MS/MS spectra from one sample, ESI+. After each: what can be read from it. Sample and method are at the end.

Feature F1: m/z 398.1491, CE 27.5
peakList = [(55.018,1),(57.034,2),(67.055,1),(85.029,1),(134.046,8,"C5H4N5+"),(152.057,2),(165.023,5,"C6H5N4S+"),(167.026,1),(182.049,100),(183.053,2),(194.049,2),(205.054,2),(216.046,1),(231.069,6,"C10H15O4S+"),(248.096,11),(266.107,76),(267.109,3),(398.149,30,"C16H24N5O5S+ precursor")]
Annotation: C16H24N5O5S+; most likely C16H23N5O5S as [M+H]+. No structure assigned. Class: Purine nucleosides.
Ranked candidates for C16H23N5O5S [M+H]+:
2-Methylthioribosyl-trans-zeatin, CSc1nc(NCC=C(C)CO)c2ncn(C3OC(CO)C(O)C3O)c2n1, p=48%
CSc1nc(NC(O)C=C(C)C)c2ncn(C3OC(CO)C(O)C3O)c2n1, p=4%
not listed, p=48%

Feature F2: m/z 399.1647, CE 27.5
peakList = [(61.029,4,"C2H5O2+"),(67.055,7,"C5H7+"),(69.034,7,"C4H5O+"),(69.071,100,"C5H9+"),(79.055,4,"C6H7+"),(81.034,14,"C5H5O+"),(81.070,31,"C6H9+"),(85.029,12,"C4H5O2+"),(95.086,7,"C7H11+"),(97.029,6,"C5H5O2+"),(107.086,6,"C8H11+"),(109.029,9,"C6H5O2+"),(109.101,8,"C8H13+"),(123.117,49,"C9H15+"),(127.039,15,"C6H7O3+"),(129.018,8,"C5H5O4+"),(147.028,5,"C5H7O5+"),(151.112,41,"C10H15O+")]
Annotation: Ion formula C19H27O9+; adduct and structure open.

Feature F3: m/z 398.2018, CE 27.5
peakList = [(55.055,3),(67.055,27,"C5H7+"),(69.034,3),(81.070,4),(83.086,4,"C6H11+"),(85.029,11,"C4H5O2+"),(95.086,3),(97.029,7,"C5H5O2+"),(100.112,3),(109.101,45,"C8H13+"),(119.086,5,"C9H11+"),(155.106,23,"C9H15O2+"),(173.117,100,"C9H17O3+"),(174.121,3),(181.049,9,"C9H9O4+"),(201.112,28,"C10H17O4+"),(219.122,12,"C10H19O5+"),(237.109,3)]
Annotation: C16H32NO10+; most likely C16H28O10 as [M+NH4]+. No structure assigned.

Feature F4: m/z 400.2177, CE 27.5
peakList = [(55.019,9,"C3H3O+"),(57.034,18,"C3H5O+"),(61.029,11,"C2H5O2+"),(69.034,30,"C4H5O+"),(73.029,65,"C3H5O2+"),(81.034,7,"C5H5O+"),(85.029,100,"C4H5O2+"),(97.029,55,"C5H5O2+"),(109.029,9,"C6H5O2+"),(115.039,23,"C5H7O3+"),(127.039,32,"C6H7O3+"),(133.050,32,"C5H9O4+"),(145.049,44,"C6H9O4+"),(163.060,26,"C6H11O5+"),(181.049,8,"C9H9O4+"),(239.125,8),(241.071,9),(259.081,9)]
Annotation: C16H34NO10+; most likely C16H30O10 as [M+NH4]+. No structure assigned.
Ranked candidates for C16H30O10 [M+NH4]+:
CC(C)CCOC1OC(COC2OCC(O)C(O)C2O)C(O)C(O)C1O, p=10%
CCCCCOC1OC(COC2OCC(O)C(O)C2O)C(O)C(O)C1O (in silico), p=8%
not listed, p=82%

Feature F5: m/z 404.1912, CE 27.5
peakList = [(85.029,16,"C4H5O2+"),(91.055,18,"C7H7+"),(100.076,14),(119.049,19,"C8H7O+"),(123.044,30,"C7H7O2+"),(128.071,50),(137.060,25,"C8H9O2+"),(147.044,33,"C9H7O2+"),(149.060,13,"C9H9O2+"),(160.052,23,"C10H8O2+•"),(161.060,18,"C10H9O2+"),(165.055,12,"C9H9O3+"),(175.039,34,"C10H7O3+"),(189.091,58,"C12H13O2+"),(207.065,100,"C11H11O4+"),(207.102,22,"C12H15O3+"),(225.075,29,"C11H13O5+"),(252.086,15)]
Annotation: Ion formula C18H30NO9+; adduct and structure open.

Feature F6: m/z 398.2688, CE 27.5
peakList = [(70.066,16,"C4H8N+"),(79.055,6,"C6H7+"),(91.055,9,"C7H7+"),(93.070,11,"C7H9+"),(105.070,13,"C8H9+"),(107.086,7,"C8H11+"),(114.055,6,"C5H8NO2+"),(116.071,9,"C5H10NO2+"),(119.086,15,"C9H11+"),(128.071,8,"C6H10NO2+"),(131.086,10,"C10H11+"),(133.101,8,"C10H13+"),(145.101,10,"C11H13+"),(148.112,8,"C10H14N+"),(157.101,7,"C12H13+"),(168.102,20,"C9H14NO2+"),(194.118,13,"C11H16NO2+"),(398.269,100,"C25H36NO3+ precursor")]
Annotation: Ion formula C25H36NO3+; adduct and structure open.

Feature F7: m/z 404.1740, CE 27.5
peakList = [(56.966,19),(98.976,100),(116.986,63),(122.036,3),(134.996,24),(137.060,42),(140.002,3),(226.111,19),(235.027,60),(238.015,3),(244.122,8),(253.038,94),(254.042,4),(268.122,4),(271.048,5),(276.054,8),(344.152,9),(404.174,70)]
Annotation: Unknown.

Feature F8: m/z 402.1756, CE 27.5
peakList = [(57.071,2),(65.039,1),(69.070,1),(81.070,1),(84.081,2),(85.029,2),(97.029,2),(119.085,1),(121.028,3),(127.039,1),(129.018,1),(149.023,100,"C8H5O3+"),(150.027,4),(167.033,2),(188.830,1),(205.086,3),(223.096,9,"C12H15O4+")]
Annotation: C18H28NO9+; most likely C18H24O9 as [M+NH4]+. No structure assigned.
Ranked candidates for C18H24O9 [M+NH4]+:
CCCCOC(=O)c1ccccc1C(=O)OC1OC(CO)C(O)C(O)C1O (in silico), p=20%
CCCCC1(O)OC(=O)c2cccc(OC3OC(CO)C(O)C(O)C3O)c21, p=5%
not listed, p=75%

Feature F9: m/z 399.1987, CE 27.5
peakList = [(185.042,20,"C6H10NaO5+"),(237.146,100,"C12H22NaO3+"),(238.149,4),(399.200,81,"C18H32NaO8+ precursor")]
Annotation: C18H32NaO8+; most likely C18H32O8 as [M+Na]+. No structure assigned.

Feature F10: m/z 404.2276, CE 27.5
peakList = [(69.094,8),(83.050,3),(85.029,3),(95.086,4),(107.049,3),(109.065,3),(122.036,5),(123.081,100,"C8H11O+"),(124.084,4),(137.060,64,"C8H9O2+"),(167.070,6,"C9H11O3+"),(181.049,11,"C9H9O4+"),(181.122,9,"C11H17O2+"),(225.148,9,"C13H21O3+"),(233.081,4),(251.091,5),(263.092,3),(387.144,10)]
Annotation: C19H34NO8+; most likely C19H30O8 as [M+NH4]+. No structure assigned.

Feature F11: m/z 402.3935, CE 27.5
peakList = [(55.055,1),(57.071,7,"C4H9+"),(58.066,2,"C3H8N+"),(69.070,1),(70.066,18,"C4H8N+"),(71.086,4,"C5H11+"),(72.081,1),(85.101,1),(88.076,25,"C4H10NO+"),(102.092,16,"C5H12NO+"),(132.102,1),(146.118,1),(296.331,1),(340.357,40,"C22H46NO+ (loss of C2H6O2)"),(341.360,3),(373.090,2),(384.381,3),(402.393,100,"C24H52NO3+ precursor")]
Annotation: Ion formula C24H52NO3+; adduct and structure open.

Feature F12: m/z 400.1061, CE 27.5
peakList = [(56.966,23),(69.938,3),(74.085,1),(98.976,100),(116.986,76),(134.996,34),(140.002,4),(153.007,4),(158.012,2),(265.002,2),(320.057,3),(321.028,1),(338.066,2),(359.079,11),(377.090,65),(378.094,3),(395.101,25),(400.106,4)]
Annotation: No annotation.

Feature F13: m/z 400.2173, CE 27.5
peakList = [(55.019,5,"C3H3O+"),(57.034,10,"C3H5O+"),(70.066,12),(71.050,58,"C4H7O+"),(75.045,5,"C3H7O2+"),(83.050,10,"C5H7O+"),(85.029,100,"C4H5O2+"),(97.029,10,"C5H5O2+"),(103.055,5,"C8H7+"),(110.072,5),(111.044,6,"C6H7O2+"),(127.039,10,"C6H7O3+"),(129.055,41,"C6H9O3+"),(131.049,8,"C9H7O+"),(132.052,5),(145.050,7,"C6H9O4+"),(147.065,20,"C6H11O4+"),(181.049,72,"C9H9O4+")]
Annotation: C16H34NO10+; most likely C16H30O10 as [M+NH4]+. No structure assigned.
Ranked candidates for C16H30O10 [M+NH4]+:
CCCCOC1OC(COC2OC(C)C(O)C(O)C2O)C(O)C(O)C1O (in silico), p=8%
CC1OC(OCC2OC(OC(C)(C)C)C(O)C(O)C2O)C(O)C(O)C1O, p=6%
CCCCOC1OC(CO)C(O)C(O)C1OC1OC(C)C(O)C(O)C1O (in silico), p=4%
CCC(C)OC1OC(COC2OC(C)C(O)C(O)C2O)C(O)C(O)C1O (in silico), p=3%
not listed, p=79%

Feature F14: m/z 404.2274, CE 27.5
peakList = [(79.055,10,"C6H7+"),(91.055,19,"C7H7+"),(105.070,50,"C8H9+"),(107.086,10,"C8H11+"),(109.065,14,"C7H9O+"),(119.086,56,"C9H11+"),(123.081,11,"C8H11O+"),(124.076,19),(131.086,10,"C10H11+"),(137.060,12,"C8H9O2+"),(145.101,20,"C11H13+"),(147.117,84,"C11H15+"),(149.095,10),(151.076,18,"C9H11O2+"),(189.127,48,"C13H17O+"),(207.138,100,"C13H19O2+"),(208.142,11),(242.139,36,"C12H20NO4+")]
Annotation: Ion formula C19H34NO8+; adduct and structure open.

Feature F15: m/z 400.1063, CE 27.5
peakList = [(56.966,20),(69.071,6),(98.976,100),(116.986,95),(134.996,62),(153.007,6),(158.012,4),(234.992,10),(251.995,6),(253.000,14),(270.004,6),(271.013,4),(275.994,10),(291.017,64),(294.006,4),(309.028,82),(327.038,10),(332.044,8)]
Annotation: Not annotated.

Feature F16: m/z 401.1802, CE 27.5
peakList = [(67.055,50,"C5H7+"),(69.034,67,"C4H5O+"),(69.071,62,"C5H9+"),(71.050,52,"C4H7O+"),(81.034,47,"C5H5O+"),(81.070,100,"C6H9+"),(85.029,79,"C4H5O2+"),(91.055,47,"C7H7+"),(93.070,55,"C7H9+"),(95.086,58,"C7H11+"),(97.029,46,"C5H5O2+"),(105.070,50,"C8H9+"),(107.086,62,"C8H11+"),(109.065,77,"C7H9O+"),(109.101,45,"C8H13+"),(119.086,55,"C9H11+"),(167.070,52,"C9H11O3+"),(261.149,49,"C16H21O3+")]
Annotation: C19H29O9+; most likely C19H28O9 as [M+H]+. No structure assigned.

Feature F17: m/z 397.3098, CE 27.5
peakList = [(81.070,29,"C6H9+"),(91.055,12,"C7H7+"),(93.070,26,"C7H9+"),(95.086,28,"C7H11+"),(105.070,35,"C8H9+"),(107.086,33,"C8H11+"),(119.086,49,"C9H11+"),(121.101,17,"C9H13+"),(133.101,26,"C10H13+"),(147.117,23,"C11H15+"),(149.132,93,"C11H17+"),(161.132,100,"C12H17+"),(163.148,27,"C12H19+"),(175.148,30,"C13H19+"),(189.164,34,"C14H21+"),(203.179,25,"C15H23+"),(351.304,21,"C26H39+ (loss of CH2O2)"),(397.309,35,"C27H41O2+ precursor")]
Annotation: Ion formula C27H41O2+; adduct and structure open.

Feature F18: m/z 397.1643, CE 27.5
peakList = [(91.055,13,"C7H7+"),(137.060,83,"C8H9O2+"),(151.075,9,"C9H11O2+"),(161.060,14,"C10H9O2+"),(185.096,9,"C13H13O+"),(197.096,8,"C14H13O+"),(198.067,14,"C13H10O2+•"),(199.075,8),(213.091,21,"C14H13O2+"),(225.091,9,"C15H13O2+"),(243.101,18,"C15H15O3+"),(273.112,58,"C16H17O4+"),(291.101,10,"C19H15O3+"),(307.096,10,"C19H15O4+ (loss of C4H10O2)"),(351.123,9,"C21H19O5+ (loss of C2H6O)"),(354.146,17,"C21H22O5+•"),(379.154,15,"C23H23O5+ (loss of H2O)"),(397.164,100,"C23H25O6+ precursor")]
Annotation: Ion formula C23H25O6+; adduct and structure open.

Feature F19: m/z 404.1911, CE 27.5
peakList = [(79.055,16,"C6H7+"),(81.070,43,"C6H9+"),(85.029,21,"C4H5O2+"),(91.055,25,"C7H7+"),(93.070,36,"C7H9+"),(97.029,18,"C5H5O2+"),(99.044,41,"C5H7O2+"),(105.070,63,"C8H9+"),(107.086,23,"C8H11+"),(111.081,22,"C7H11O+"),(133.101,100,"C10H13+"),(137.060,22,"C8H9O2+"),(161.096,100,"C11H13O+"),(163.111,25,"C11H15O+"),(179.107,48,"C11H15O2+"),(189.091,34,"C12H13O2+"),(207.101,25,"C12H15O3+"),(225.112,100,"C12H17O4+")]
Annotation: C18H30NO9+; most likely C18H26O9 as [M+NH4]+. No structure assigned.

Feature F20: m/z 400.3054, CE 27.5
peakList = [(55.055,20,"C4H7+"),(57.071,65,"C4H9+"),(69.071,14,"C5H9+"),(70.066,24),(81.070,11,"C6H9+"),(88.076,41),(89.060,38),(91.055,11,"C7H7+"),(93.070,26,"C7H9+"),(95.086,8,"C7H11+"),(102.091,23),(121.065,58,"C8H9O+"),(133.086,17),(165.091,24,"C10H13O2+"),(171.138,19,"C10H19O2+"),(256.263,13,"C16H34NO+"),(271.153,100,"C14H23O5+"),(338.341,36)]
Annotation: Ion formula C22H42NO5+; adduct and structure open.

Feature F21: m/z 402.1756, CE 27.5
peakList = [(57.071,2),(65.039,1),(69.070,1),(81.070,1),(84.081,2),(85.029,2),(97.029,2),(119.085,1),(121.028,3),(127.039,1),(129.018,1),(149.023,100,"C8H5O3+"),(150.027,4),(167.033,2),(188.830,1),(205.086,3),(223.096,9,"C12H15O4+")]
Annotation: C18H28NO9+; most likely C18H24O9 as [M+NH4]+. No structure assigned.
Ranked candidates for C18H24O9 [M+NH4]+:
CCCCOC(=O)c1ccccc1C(=O)OC1OC(CO)C(O)C(O)C1O (in silico), p=20%
CCCCC1(O)OC(=O)c2cccc(OC3OC(CO)C(O)C(O)C3O)c21, p=5%
not listed, p=75%

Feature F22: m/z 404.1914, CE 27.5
peakList = [(71.050,13),(81.070,39,"C6H9+"),(85.029,18),(91.055,22,"C7H7+"),(93.070,35,"C7H9+"),(97.029,21,"C5H5O2+"),(99.044,44),(105.070,61,"C8H9+"),(107.086,20,"C8H11+"),(111.081,23,"C7H11O+"),(133.101,77,"C10H13+"),(137.059,29),(161.096,100,"C11H13O+"),(163.112,15,"C11H15O+"),(179.106,38,"C11H15O2+"),(189.091,35,"C12H13O2+"),(207.102,23,"C12H15O3+"),(225.112,86,"C12H17O4+")]
Annotation: Level 3: related to the [M+NH4]+ ion of Deoxyloganic acid (Not validated), CC1CCC2C(C(=O)O)=COC(OC3OC(CO)C(O)C(O)C3O)C12, with +C2H2 (+26.0157 Da). Likely C18H26O9, observed as [M+NH4]+. The formula is firmer than the structure.

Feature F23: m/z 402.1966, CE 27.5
peakList = [(55.019,8,"C3H3O+"),(57.034,18,"C3H5O+"),(61.029,11,"C2H5O2+"),(69.034,34,"C4H5O+"),(73.029,60,"C3H5O2+"),(73.065,100,"C4H9O+"),(84.081,8),(85.029,76,"C4H5O2+"),(91.076,15,"C4H11O2+"),(97.029,60,"C5H5O2+"),(109.029,8,"C6H5O2+"),(115.039,31,"C5H7O3+"),(127.039,20,"C6H7O3+"),(133.049,33,"C5H9O4+"),(145.049,32,"C6H9O4+"),(163.060,9,"C6H11O5+"),(187.096,7,"C9H15O4+"),(259.082,9)]
Annotation: C15H32NO11+; most likely C15H28O11 as [M+NH4]+. No structure assigned.

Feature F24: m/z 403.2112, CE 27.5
peakList = [(91.055,5,"C7H7+"),(107.049,8,"C7H7O+"),(108.057,5),(136.052,5),(148.052,7),(151.075,100,"C9H11O2+"),(161.060,4),(163.075,5,"C10H11O2+"),(165.091,4),(166.062,10,"C9H10O3+•"),(177.091,8,"C11H13O2+"),(181.086,49,"C10H13O3+"),(189.090,4),(191.106,4),(203.106,3),(354.182,3),(370.177,12,"C22H26O5+•"),(385.200,5,"C23H29O5+ (loss of H2O)")]
Annotation: Ion formula C23H31O6+; adduct and structure open.

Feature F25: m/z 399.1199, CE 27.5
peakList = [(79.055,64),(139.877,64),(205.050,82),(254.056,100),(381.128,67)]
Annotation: No confident match or formula.

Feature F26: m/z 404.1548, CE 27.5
peakList = [(69.034,2),(85.029,11,"C4H5O2+"),(91.055,18,"C7H7+"),(97.029,3),(119.049,25,"C8H7O+"),(123.117,3),(127.039,2),(147.044,28,"C9H7O2+"),(161.060,2),(163.039,3),(175.039,49,"C10H7O3+"),(189.091,5,"C12H13O2+"),(192.041,15,"C10H8O4+•"),(207.065,100,"C11H11O4+"),(207.101,9,"C12H15O3+"),(208.069,5),(225.075,28,"C11H13O5+"),(252.086,3)]
Annotation: C17H26NO10+; most likely C17H22O10 as [M+NH4]+. No structure assigned. Class: Organooxygen compounds.
Ranked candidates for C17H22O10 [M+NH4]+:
Sinapic acid O-glucoside, COc1cc(C=CC(=O)O)cc(OC)c1OC1OC(CO)C(O)C(O)C1O, p=44%
Sinapoylhexoside, COc1cc(C=CC(=O)OC2OC(CO)C(O)C(O)C2O)cc(OC)c1O, p=40%
not listed, p=16%

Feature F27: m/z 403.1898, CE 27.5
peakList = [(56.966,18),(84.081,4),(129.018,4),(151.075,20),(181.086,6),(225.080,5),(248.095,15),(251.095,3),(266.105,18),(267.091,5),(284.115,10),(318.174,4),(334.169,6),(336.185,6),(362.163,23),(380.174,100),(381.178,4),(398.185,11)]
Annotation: No annotation.

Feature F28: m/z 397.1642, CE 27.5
peakList = [(91.055,14,"C7H7+"),(133.052,12),(137.060,100,"C8H9O2+"),(151.075,13,"C9H11O2+"),(161.059,13,"C10H9O2+"),(185.096,12,"C13H13O+"),(197.096,11,"C14H13O+"),(198.067,18,"C13H10O2+•"),(199.075,13,"C13H11O2+"),(213.091,27,"C14H13O2+"),(225.091,15,"C15H13O2+"),(243.101,23,"C15H15O3+"),(273.112,75,"C16H17O4+"),(307.097,12,"C19H15O4+ (loss of C4H10O2)"),(351.122,11,"C21H19O5+ (loss of C2H6O)"),(354.146,21,"C21H22O5+•"),(379.154,15,"C23H23O5+ (loss of H2O)"),(397.164,91,"C23H25O6+ precursor")]
Annotation: Ion formula C23H25O6+; adduct and structure open.

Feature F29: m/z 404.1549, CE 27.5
peakList = [(55.019,5,"C3H3O+"),(59.050,2),(69.034,8,"C4H5O+"),(81.034,4),(85.029,4,"C4H5O2+"),(87.045,4,"C4H7O2+"),(97.029,11,"C5H5O2+"),(109.028,2),(115.039,100,"C5H7O3+"),(116.042,1),(127.039,4,"C6H7O3+"),(133.050,10,"C5H9O4+"),(145.049,3),(187.060,2),(241.070,1),(259.081,5,"C11H15O7+")]
Annotation: C17H26NO10+; most likely C17H22O10 as [M+NH4]+. No structure assigned.
Ranked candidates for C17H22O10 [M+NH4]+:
C=C(C(=O)OCC1OC(Oc2ccc(O)cc2)C(O)C(O)C1O)C(O)CO, p=19%
not listed, p=81%

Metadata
Organism listed for the study: Clematis chinensis
MS platform: Q Exactive
Study: Reference metabolome of Clematis chinensis, several tissues, redundant spectra removed
